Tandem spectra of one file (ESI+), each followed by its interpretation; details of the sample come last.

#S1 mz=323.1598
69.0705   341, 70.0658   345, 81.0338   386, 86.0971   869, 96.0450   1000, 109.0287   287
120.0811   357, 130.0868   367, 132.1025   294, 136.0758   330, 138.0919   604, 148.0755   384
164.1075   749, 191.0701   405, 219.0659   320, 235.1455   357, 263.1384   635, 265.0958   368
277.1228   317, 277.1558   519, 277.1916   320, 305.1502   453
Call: Tentative composition C16H23N2O5+. Estimated probability 0.72. Retention 9.0 min.
Peaks:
305.1502: C16H21N2O4+
277.1558: C15H21N2O3+
265.0958: C13H15NO5+•
235.1455: C13H19N2O2+
219.0659: C12H11O4+
164.1075: C10H14NO+
148.0755: C9H10NO+
138.0919: C8H12NO+
136.0758: C8H10NO+
132.1025: C6H14NO2+
130.0868: C6H12NO2+
120.0811: C8H10N+
109.0287: C6H5O2+
96.0450: C5H6NO+
86.0971: C5H12N+
81.0338: C5H5O+
70.0658: C4H8N+
69.0705: C5H9+

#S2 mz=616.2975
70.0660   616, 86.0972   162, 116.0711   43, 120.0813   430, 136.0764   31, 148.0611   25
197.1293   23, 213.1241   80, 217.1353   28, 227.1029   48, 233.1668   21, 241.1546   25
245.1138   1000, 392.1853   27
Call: The ion is C30H42N5O9+. Likely class: Polypeptides. Estimated probability 0.99. Retention 9.1 min.
Peaks:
245.1138: C10H17N2O5+
227.1029: C10H15N2O4+
213.1241: C10H17N2O3+
120.0813: C8H10N+
116.0711: C5H10NO2+
86.0972: C5H12N+
70.0660: C4H8N+

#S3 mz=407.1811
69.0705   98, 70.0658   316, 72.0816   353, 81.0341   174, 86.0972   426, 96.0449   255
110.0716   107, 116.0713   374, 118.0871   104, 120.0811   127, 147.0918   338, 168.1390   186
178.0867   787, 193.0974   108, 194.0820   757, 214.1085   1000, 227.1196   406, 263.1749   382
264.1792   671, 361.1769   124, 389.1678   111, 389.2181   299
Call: C20H27N2O7+; most likely C20H26N2O7 as [M+H]+. No structure assigned. Likely class: Carboxylic acids and derivatives. Estimated probability 0.85. Retention 9.0 min.
Peaks:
361.1769: C19H25N2O5+
227.1196: C14H15N2O+
214.1085: C10H16NO4+
194.0820: C10H12NO3+
193.0974: C10H13N2O2+
178.0867: C10H12NO2+
168.1390: C10H18NO+
147.0918: C9H11N2+
120.0811: C8H10N+
118.0871: C5H12NO2+
116.0713: C5H10NO2+
96.0449: C5H6NO+
86.0972: C5H12N+
81.0341: C5H5O+
72.0816: C4H10N+
70.0658: C4H8N+
69.0705: C5H9+

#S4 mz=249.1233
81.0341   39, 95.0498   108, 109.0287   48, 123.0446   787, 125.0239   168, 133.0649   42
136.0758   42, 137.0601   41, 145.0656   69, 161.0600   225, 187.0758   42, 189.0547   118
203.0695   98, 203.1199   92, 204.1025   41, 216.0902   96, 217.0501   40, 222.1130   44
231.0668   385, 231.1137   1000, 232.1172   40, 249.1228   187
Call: The ion is C13H17N2O3+. Estimated probability 0.98. Retention 9.0 min.
Peaks:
249.1228: C13H17N2O3+ (precursor)
231.1137: C13H15N2O2+
222.1130: C12H16NO3+
204.1025: C12H14NO2+
189.0547: C11H9O3+
187.0758: C12H11O2+
161.0600: C10H9O2+
145.0656: C10H9O+
137.0601: C8H9O2+
136.0758: C8H10NO+
133.0649: C9H9O+
125.0239: C6H5O3+
123.0446: C7H7O2+
109.0287: C6H5O2+
95.0498: C6H7O+

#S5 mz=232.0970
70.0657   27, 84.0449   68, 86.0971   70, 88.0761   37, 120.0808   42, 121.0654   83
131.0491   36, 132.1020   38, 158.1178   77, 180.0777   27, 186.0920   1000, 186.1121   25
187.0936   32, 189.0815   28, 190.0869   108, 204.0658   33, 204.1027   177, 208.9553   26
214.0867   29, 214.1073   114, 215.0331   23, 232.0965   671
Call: The ion is C13H14NO3+. Estimated probability 0.99. Retention 8.9 min.
Peaks:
232.0965: C13H14NO3+ (precursor)
204.1027: C12H14NO2+
190.0869: C11H12NO2+
186.0920: C12H12NO+
121.0654: C8H9O+
120.0808: C8H10N+
84.0449: C4H6NO+

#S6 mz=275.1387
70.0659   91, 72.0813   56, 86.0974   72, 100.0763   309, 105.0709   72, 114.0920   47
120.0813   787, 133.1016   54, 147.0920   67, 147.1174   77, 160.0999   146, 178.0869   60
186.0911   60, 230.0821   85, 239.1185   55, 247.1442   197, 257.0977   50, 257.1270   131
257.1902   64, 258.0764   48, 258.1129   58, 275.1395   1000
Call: The ion is C15H19N2O3+. Likely class: Carboxylic acids and derivatives. Estimated probability 1.00. Retention 9.0 min.
Peaks:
275.1395: C15H19N2O3+ (precursor)
258.1129: C15H16NO3+
247.1442: C14H19N2O2+
239.1185: C15H15N2O+
230.0821: C13H12NO3+
178.0869: C10H12NO2+
160.0999: C10H12N2+•
147.1174: C11H15+
147.0920: C9H11N2+
133.1016: C10H13+
120.0813: C8H10N+
114.0920: C6H12NO+
105.0709: C8H9+
100.0763: C5H10NO+
86.0974: C5H12N+
72.0813: C4H10N+
70.0659: C4H8N+

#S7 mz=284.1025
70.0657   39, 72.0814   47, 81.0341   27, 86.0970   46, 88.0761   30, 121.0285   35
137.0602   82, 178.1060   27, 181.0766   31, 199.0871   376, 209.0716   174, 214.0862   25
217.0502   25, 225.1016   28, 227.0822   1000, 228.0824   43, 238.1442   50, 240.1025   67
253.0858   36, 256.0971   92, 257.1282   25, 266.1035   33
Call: C15H14N3O3+; most likely C15H13N3O3 as [M+H]+. No structure assigned. Estimated probability 0.99. Retention 9.0 min.
Peaks:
227.0822: C13H11N2O2+
209.0716: C13H9N2O+
199.0871: C12H11N2O+
137.0602: C8H9O2+

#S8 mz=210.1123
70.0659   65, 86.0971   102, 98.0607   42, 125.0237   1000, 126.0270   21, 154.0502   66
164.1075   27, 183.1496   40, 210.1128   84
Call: The ion is C11H16NO3+. Likely class: Furans. Estimated probability 0.97. Retention 9.1 min.
Peaks:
210.1128: C11H16NO3+ (precursor)
154.0502: C7H8NO3+
125.0237: C6H5O3+
98.0607: C5H8NO+
86.0971: C5H12N+
70.0659: C4H8N+

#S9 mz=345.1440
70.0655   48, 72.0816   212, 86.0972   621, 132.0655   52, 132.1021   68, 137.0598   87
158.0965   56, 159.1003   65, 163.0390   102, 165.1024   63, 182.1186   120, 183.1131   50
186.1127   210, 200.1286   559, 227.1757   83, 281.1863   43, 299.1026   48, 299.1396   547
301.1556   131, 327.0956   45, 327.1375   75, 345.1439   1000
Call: Tentative composition C18H21N2O5+. Estimated probability 0.89. Retention 9.1 min.
Peaks:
345.1439: C18H21N2O5+ (precursor)
301.1556: C17H21N2O3+
299.1396: C17H19N2O3+
186.1127: C9H16NO3+
183.1131: C9H15N2O2+
182.1186: C10H16NO2+
165.1024: C9H13N2O+
163.0390: C9H7O3+
158.0965: C11H12N+
137.0598: C8H9O2+
132.1021: C6H14NO2+
132.0655: C5H10NO3+
86.0972: C5H12N+
72.0816: C4H10N+
70.0655: C4H8N+

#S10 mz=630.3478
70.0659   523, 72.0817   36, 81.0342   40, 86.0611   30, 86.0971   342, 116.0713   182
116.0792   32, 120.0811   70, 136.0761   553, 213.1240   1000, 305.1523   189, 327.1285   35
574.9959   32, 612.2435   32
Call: C32H48N5O8+; most likely C32H47N5O8 as [M+H]+. No structure assigned. Likely class: Polypeptides. Estimated probability 0.97. Retention 9.1 min.
Peaks:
213.1240: C10H17N2O3+
136.0761: C8H10NO+
120.0811: C8H10N+
116.0713: C5H10NO2+
86.0971: C5H12N+
70.0659: C4H8N+

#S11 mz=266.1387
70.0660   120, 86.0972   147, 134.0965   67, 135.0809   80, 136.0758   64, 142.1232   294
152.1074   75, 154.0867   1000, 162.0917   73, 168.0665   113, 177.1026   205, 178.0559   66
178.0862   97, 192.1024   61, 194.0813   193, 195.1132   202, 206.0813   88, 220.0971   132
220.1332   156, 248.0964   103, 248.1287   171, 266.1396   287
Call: The ion is C14H20NO4+. Estimated probability 0.99. Retention 9.0 min.
Peaks:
266.1396: C14H20NO4+ (precursor)
248.1287: C14H18NO3+
220.1332: C13H18NO2+
220.0971: C12H14NO3+
206.0813: C11H12NO3+
194.0813: C10H12NO3+
192.1024: C11H14NO2+
178.0862: C10H12NO2+
168.0665: C8H10NO3+
162.0917: C10H12NO+
154.0867: C8H12NO2+
152.1074: C9H14NO+
142.1232: C8H16NO+
136.0758: C8H10NO+
135.0809: C9H11O+
134.0965: C9H12N+
86.0972: C5H12N+
70.0660: C4H8N+

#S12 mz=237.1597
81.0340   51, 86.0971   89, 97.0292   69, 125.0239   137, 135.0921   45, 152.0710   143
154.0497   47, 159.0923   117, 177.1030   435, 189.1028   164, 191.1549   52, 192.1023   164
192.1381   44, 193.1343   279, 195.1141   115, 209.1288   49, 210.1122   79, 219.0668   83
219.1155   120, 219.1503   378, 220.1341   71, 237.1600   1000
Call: The ion is C13H21N2O2+. Estimated probability 1.00. Retention 9.2 min.
Peaks:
237.1600: C13H21N2O2+ (precursor)
220.1341: C13H18NO2+
219.1503: C13H19N2O+
209.1288: C11H17N2O2+
195.1141: C10H15N2O2+
193.1343: C11H17N2O+
192.1381: C12H18NO+
192.1023: C11H14NO2+
191.1549: C12H19N2+
189.1028: C11H13N2O+
177.1030: C10H13N2O+
159.0923: C10H11N2+
152.0710: C8H10NO2+
135.0921: C8H11N2+
97.0292: C5H5O2+
86.0971: C5H12N+
81.0340: C5H5O+

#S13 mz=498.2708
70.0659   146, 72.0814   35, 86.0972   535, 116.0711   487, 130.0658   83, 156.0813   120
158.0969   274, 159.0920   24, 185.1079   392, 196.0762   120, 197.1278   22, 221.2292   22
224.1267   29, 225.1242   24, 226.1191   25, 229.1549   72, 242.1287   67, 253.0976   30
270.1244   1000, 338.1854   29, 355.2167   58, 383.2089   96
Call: C26H36N5O5+; most likely C26H35N5O5 as [M+H]+. No structure assigned. Likely class: Polypeptides. Estimated probability 0.99. Retention 9.1 min.
Peaks:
383.2089: C21H27N4O3+
270.1244: C15H16N3O2+
229.1549: C11H21N2O3+
196.0762: C13H10NO+
185.1079: C12H13N2+
158.0969: C11H12N+
156.0813: C11H10N+
130.0658: C9H8N+
116.0711: C5H10NO2+
86.0972: C5H12N+
70.0659: C4H8N+

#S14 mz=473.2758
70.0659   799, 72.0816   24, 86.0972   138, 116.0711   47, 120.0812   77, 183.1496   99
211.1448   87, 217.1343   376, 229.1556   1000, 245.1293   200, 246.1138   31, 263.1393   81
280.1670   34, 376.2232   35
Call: C25H37N4O5+; most likely C25H36N4O5 as [M+H]+. No structure assigned. Likely class: Polypeptides. Estimated probability 0.94. Retention 8.9 min.
Peaks:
263.1393: C14H19N2O3+
245.1293: C14H17N2O2+
229.1556: C11H21N2O3+
217.1343: C13H17N2O+
211.1448: C11H19N2O2+
183.1496: C10H19N2O+
120.0812: C8H10N+
116.0711: C5H10NO2+
86.0972: C5H12N+
70.0659: C4H8N+
Candidates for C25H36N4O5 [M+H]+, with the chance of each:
16% CCC(C)C(NC(=O)C1CCCN1C(=O)C(Cc1ccccc1)NC(=O)C1CCCN1)C(=O)O (in silico)
5% CC(C)CC(NC(=O)C1CCCN1C(=O)C(Cc1ccccc1)NC(=O)C1CCCN1)C(=O)O (in silico)
79% not listed

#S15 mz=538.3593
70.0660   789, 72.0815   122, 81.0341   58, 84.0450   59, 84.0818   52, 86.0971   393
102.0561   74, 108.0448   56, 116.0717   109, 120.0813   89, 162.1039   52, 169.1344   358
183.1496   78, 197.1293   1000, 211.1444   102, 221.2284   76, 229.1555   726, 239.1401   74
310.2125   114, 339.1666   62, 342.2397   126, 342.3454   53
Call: C27H48N5O6+; most likely C27H47N5O6 as [M+H]+. No structure assigned. Likely class: Polypeptides. Estimated probability 0.97. Retention 9.1 min.
Peaks:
342.2397: C17H32N3O4+
339.1666: C15H23N4O5+
239.1401: C12H19N2O3+
229.1555: C11H21N2O3+
211.1444: C11H19N2O2+
197.1293: C10H17N2O2+
183.1496: C10H19N2O+
169.1344: C9H17N2O+
162.1039: C9H12N3+
120.0813: C8H10N+
116.0717: C5H10NO2+
108.0448: C6H6NO+
102.0561: C4H8NO2+
86.0971: C5H12N+
84.0818: C5H10N+
84.0450: C4H6NO+
81.0341: C5H5O+
72.0815: C4H10N+
70.0660: C4H8N+
Candidates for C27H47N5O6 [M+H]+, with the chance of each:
7% CCC(C)C(NC(=O)C1CCCN1C(=O)C(CC(C)C)NC(=O)C(NC(=O)C1CCCN1)C(C)C)C(=O)O (in silico)
3% CCC(C)C(N)C(=O)N1CCCC1C(=O)NC(C(=O)N1CCCC1C(=O)NC(CC(C)C)C(=O)O)C(C)C (in silico)
90% not listed

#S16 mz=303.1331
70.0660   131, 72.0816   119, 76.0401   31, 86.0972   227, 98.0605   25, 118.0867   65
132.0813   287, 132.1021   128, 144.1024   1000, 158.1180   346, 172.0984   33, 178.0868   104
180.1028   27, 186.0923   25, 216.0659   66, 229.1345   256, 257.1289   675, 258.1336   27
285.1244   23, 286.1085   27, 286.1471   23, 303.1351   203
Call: Tentative composition C16H19N2O4+. Estimated probability 0.53. Retention 8.9 min.
Peaks:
303.1351: C16H19N2O4+ (precursor)
257.1289: C15H17N2O2+
229.1345: C14H17N2O+
216.0659: C12H10NO3+
178.0868: C10H12NO2+
144.1024: C7H14NO2+
132.1021: C6H14NO2+
132.0813: C9H10N+
118.0867: C5H12NO2+
86.0972: C5H12N+
72.0816: C4H10N+
70.0660: C4H8N+

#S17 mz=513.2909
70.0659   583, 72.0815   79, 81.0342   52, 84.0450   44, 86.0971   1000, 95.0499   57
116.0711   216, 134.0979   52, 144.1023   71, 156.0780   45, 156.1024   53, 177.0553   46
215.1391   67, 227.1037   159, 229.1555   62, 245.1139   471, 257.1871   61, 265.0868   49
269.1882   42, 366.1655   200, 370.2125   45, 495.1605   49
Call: C24H41N4O8+; most likely C24H40N4O8 as [M+H]+. No structure assigned. Likely class: Carboxylic acids and derivatives. Estimated probability 0.96. Retention 9.1 min.
Peaks:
265.0868: C17H13O3+
257.1871: C13H25N2O3+
245.1139: C10H17N2O5+
229.1555: C11H21N2O3+
227.1037: C10H15N2O4+
215.1391: C10H19N2O3+
177.0553: C10H9O3+
156.1024: C8H14NO2+
156.0780: C6H10N3O2+
144.1023: C7H14NO2+
134.0979: C9H12N+
116.0711: C5H10NO2+
95.0499: C6H7O+
86.0971: C5H12N+
84.0450: C4H6NO+
81.0342: C5H5O+
72.0815: C4H10N+
70.0659: C4H8N+

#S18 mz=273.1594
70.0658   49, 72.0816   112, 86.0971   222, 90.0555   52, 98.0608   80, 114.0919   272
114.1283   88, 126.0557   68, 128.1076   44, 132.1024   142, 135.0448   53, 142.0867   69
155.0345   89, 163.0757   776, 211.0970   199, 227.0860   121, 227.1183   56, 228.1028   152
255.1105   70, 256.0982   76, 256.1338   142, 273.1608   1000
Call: C16H21N2O2+; most likely C16H20N2O2 as [M+H]+. No structure assigned. Estimated probability 0.92. Retention 8.9 min.
Peaks:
273.1608: C16H21N2O2+ (precursor)
256.1338: C16H18NO2+
228.1028: C14H14NO2+
227.1183: C14H15N2O+
163.0757: C10H11O2+
142.0867: C7H12NO2+
135.0448: C8H7O2+
132.1024: C6H14NO2+
128.1076: C7H14NO+
126.0557: C6H8NO2+
114.1283: C7H16N+
114.0919: C6H12NO+
98.0608: C5H8NO+
90.0555: C3H8NO2+
86.0971: C5H12N+
72.0816: C4H10N+
70.0658: C4H8N+

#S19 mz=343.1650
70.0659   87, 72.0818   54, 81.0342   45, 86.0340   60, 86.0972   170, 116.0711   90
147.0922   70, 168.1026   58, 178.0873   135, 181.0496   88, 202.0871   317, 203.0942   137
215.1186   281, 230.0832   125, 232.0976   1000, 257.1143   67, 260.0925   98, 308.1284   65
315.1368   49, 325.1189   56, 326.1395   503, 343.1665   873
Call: The ion is C19H23N2O4+. Estimated probability 0.95. Retention 8.9 min.
Peaks:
343.1665: C19H23N2O4+ (precursor)
326.1395: C19H20NO4+
308.1284: C19H18NO3+
260.0925: C14H14NO4+
232.0976: C13H14NO3+
215.1186: C13H15N2O+
203.0942: C12H13NO2+•
202.0871: C12H12NO2+
181.0496: C9H9O4+
178.0873: C10H12NO2+
168.1026: C9H14NO2+
147.0922: C9H11N2+
116.0711: C5H10NO2+
86.0972: C5H12N+
81.0342: C5H5O+
72.0818: C4H10N+
70.0659: C4H8N+

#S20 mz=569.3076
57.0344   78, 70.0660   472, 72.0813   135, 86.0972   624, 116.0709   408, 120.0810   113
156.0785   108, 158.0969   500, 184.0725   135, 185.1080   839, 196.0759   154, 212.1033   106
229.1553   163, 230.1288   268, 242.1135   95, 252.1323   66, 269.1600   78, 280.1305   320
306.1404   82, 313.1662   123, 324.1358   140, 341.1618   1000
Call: C29H41N6O6+; most likely C29H40N6O6 as [M+H]+. No structure assigned. Estimated probability 0.95. Retention 9.1 min.
Peaks:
341.1618: C18H21N4O3+
324.1358: C18H18N3O3+
280.1305: C13H18N3O4+
230.1288: C13H16N3O+
229.1553: C11H21N2O3+
212.1033: C9H14N3O3+
196.0759: C13H10NO+
185.1080: C12H13N2+
184.0725: C7H10N3O3+
158.0969: C11H12N+
120.0810: C8H10N+
116.0709: C5H10NO2+
86.0972: C5H12N+
72.0813: C4H10N+
70.0660: C4H8N+
57.0344: C3H5O+

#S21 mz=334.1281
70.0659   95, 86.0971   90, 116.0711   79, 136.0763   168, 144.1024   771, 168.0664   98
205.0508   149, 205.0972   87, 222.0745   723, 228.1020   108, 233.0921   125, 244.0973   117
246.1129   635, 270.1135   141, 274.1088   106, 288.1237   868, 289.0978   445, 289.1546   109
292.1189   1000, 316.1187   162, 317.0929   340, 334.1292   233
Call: C17H20NO6+; most likely C17H19NO6 as [M+H]+. No structure assigned. Estimated probability 0.83. Retention 9.1 min.
Peaks:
334.1292: C17H20NO6+ (precursor)
316.1187: C17H18NO5+
292.1189: C15H18NO5+
288.1237: C16H18NO4+
274.1088: C15H16NO4+
270.1135: C16H16NO3+
246.1129: C14H16NO3+
244.0973: C14H14NO3+
228.1020: C14H14NO2+
205.0508: C11H9O4+
168.0664: C8H10NO3+
144.1024: C7H14NO2+
136.0763: C8H10NO+
116.0711: C5H10NO2+
86.0971: C5H12N+
70.0659: C4H8N+

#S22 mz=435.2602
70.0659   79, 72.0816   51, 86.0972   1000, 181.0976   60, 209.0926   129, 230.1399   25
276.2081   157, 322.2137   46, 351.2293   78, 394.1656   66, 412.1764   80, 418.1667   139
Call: The ion is C22H35N4O5+. This ion alone may not settle the call. Estimated probability 0.95. Retention 9.2 min.
Peaks:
351.2293: C19H31N2O4+
322.2137: C17H28N3O3+
276.2081: C16H26N3O+
209.0926: C10H13N2O3+
181.0976: C9H13N2O2+
86.0972: C5H12N+
72.0816: C4H10N+
70.0659: C4H8N+

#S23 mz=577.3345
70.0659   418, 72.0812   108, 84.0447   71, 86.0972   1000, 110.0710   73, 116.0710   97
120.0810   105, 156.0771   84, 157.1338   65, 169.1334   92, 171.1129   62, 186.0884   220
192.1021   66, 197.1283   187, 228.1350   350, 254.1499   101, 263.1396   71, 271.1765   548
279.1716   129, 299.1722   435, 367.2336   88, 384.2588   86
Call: C28H45N6O7+; most likely C28H44N6O7 as [M+H]+. No structure assigned. Estimated probability 0.99. Retention 8.9 min.
Peaks:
299.1722: C13H23N4O4+
279.1716: C15H23N2O3+
263.1396: C14H19N2O3+
254.1499: C10H18N6O2+•
228.1350: C10H18N3O3+
197.1283: C8H15N5O+•
192.1021: C11H14NO2+
186.0884: C7H12N3O3+
171.1129: C8H15N2O2+
169.1334: C9H17N2O+
157.1338: C8H17N2O+
156.0771: C6H10N3O2+
120.0810: C8H10N+
116.0710: C5H10NO2+
110.0710: C5H8N3+
86.0972: C5H12N+
84.0447: C4H6NO+
72.0812: C4H10N+
70.0659: C4H8N+

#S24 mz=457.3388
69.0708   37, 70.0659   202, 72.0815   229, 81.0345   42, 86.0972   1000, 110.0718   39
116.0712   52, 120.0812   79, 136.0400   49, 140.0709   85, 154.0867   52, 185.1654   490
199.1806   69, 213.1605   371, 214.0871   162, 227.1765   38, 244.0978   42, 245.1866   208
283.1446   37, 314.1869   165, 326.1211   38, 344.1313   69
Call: C23H45N4O5+; most likely C23H44N4O5 as [M+H]+. No structure assigned. Estimated probability 0.97. Retention 9.1 min.
Peaks:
245.1866: C12H25N2O3+
244.0978: C14H14NO3+
214.0871: C13H12NO2+
213.1605: C11H21N2O2+
199.1806: C11H23N2O+
185.1654: C10H21N2O+
154.0867: C8H12NO2+
140.0709: C7H10NO2+
136.0400: C7H6NO2+
120.0812: C8H10N+
116.0712: C5H10NO2+
86.0972: C5H12N+
81.0345: C5H5O+
72.0815: C4H10N+
70.0659: C4H8N+

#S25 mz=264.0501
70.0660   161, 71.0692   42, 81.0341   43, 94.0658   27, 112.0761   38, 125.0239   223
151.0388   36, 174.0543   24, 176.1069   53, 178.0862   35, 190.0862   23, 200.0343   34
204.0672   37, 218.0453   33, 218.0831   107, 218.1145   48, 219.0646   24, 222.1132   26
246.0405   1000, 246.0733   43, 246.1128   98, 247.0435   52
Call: C12H10NO6+; most likely C12H9NO6 as [M+H]+. No structure assigned. Estimated probability 0.95. Retention 9.1 min.
Peaks:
246.0405: C12H8NO5+
125.0239: C6H5O3+
81.0341: C5H5O+

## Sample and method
Source given for the study: cereal vinegar sediment (food)
Mass spectrometer: Q Exactive HF-X
This injection: extract: 80% methanol; material: cereal vinegar sediment; method: positive mode, HSS T3, Q Exactive HF-X
Data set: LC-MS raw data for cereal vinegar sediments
